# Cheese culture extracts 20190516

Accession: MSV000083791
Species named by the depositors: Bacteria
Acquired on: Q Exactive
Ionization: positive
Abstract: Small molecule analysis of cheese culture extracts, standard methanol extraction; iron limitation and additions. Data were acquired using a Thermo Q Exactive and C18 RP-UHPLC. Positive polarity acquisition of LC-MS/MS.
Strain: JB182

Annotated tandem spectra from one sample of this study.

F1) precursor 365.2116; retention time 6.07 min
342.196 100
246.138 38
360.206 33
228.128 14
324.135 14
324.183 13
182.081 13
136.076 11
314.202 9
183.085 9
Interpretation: No confident match or formula.

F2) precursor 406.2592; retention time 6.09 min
148.061 100 C5H10NO4+
130.050 68 C5H8NO3+
84.045 36 C4H6NO+
102.055 31 C4H8NO2+
259.206 29 C18H27O+
161.133 23 C12H17+
175.148 22 C13H19+
241.195 19 C18H25+
406.260 17 C23H36NO5+ (precursor)
119.086 14 C9H11+
Interpretation: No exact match. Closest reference: FA 16:3 amide of glutamic acid ([M+H]+ 380.2431), shifted by +26.0157 (+C2H2). Formula C23H35NO5, [M+H]+. Reads as C2H2 more (two carbons and a double bond).

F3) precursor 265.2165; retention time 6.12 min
81.070 100 C6H9+
67.055 81 C5H7+
95.086 75 C7H11+
109.101 47 C8H13+
123.117 42 C9H15+
265.216 37 C17H29O2+ (precursor)
137.133 13 C10H17+
135.117 10 C10H15+
121.101 10 C9H13+
107.086 9 C8H11+
Interpretation: The ion is C17H29O2+.

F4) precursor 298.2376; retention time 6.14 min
72.081 100 C4H10N+
118.086 98 C5H12NO2+
298.238 21 C17H32NO3+ (precursor)
81.070 11 C6H9+
95.086 10 C7H11+
163.148 8 C12H19+
67.055 7 C5H7+
55.055 7 C4H7+
97.101 6 C7H13+
121.101 6 C9H13+
Interpretation: The ion is C17H32NO3+. Class: Carboxylic acids and derivatives.
Possible structures for C17H33NO4 [M+H-H2O]+ (probability): 3-hydroxylauroyl 2-aminopentanoic acid, CCCCCCCCCC(O)CC(=O)NC(CCC)C(=O)O 0.27 | not listed 0.73

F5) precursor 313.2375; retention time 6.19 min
277.216 100 C18H29O2+
121.101 43 C9H13+
135.117 38 C10H15+
93.070 34 C7H9+
81.070 33 C6H9+
313.235 32 C18H33O4+ (precursor)
107.086 29 C8H11+
295.227 26 C18H31O3+
95.086 25 C7H11+
67.055 23 C5H7+
Interpretation: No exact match. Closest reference: FA 18:2;O3 ([M+H-H2O]+ 311.2217), shifted by +2.0157 (+H2). That gives C18H33O4+. Suggests two more hydrogens (a reduced form). The scaffold is a hypothesis.

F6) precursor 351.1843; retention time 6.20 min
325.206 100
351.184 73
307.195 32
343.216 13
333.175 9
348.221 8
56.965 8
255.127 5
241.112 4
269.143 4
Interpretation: No annotation.

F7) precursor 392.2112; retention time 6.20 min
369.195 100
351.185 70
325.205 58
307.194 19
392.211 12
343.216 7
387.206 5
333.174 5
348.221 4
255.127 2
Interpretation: Unknown.

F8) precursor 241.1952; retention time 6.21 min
241.195 100 C18H25+ (precursor)
109.101 25 C8H13+
95.086 24 C7H11+
81.070 23 C6H9+
171.117 16 C13H15+
145.101 15 C11H13+
185.133 15 C14H17+
123.117 15 C9H15+
83.086 14 C6H11+
121.101 14 C9H13+
Interpretation: The ion is C18H25+.
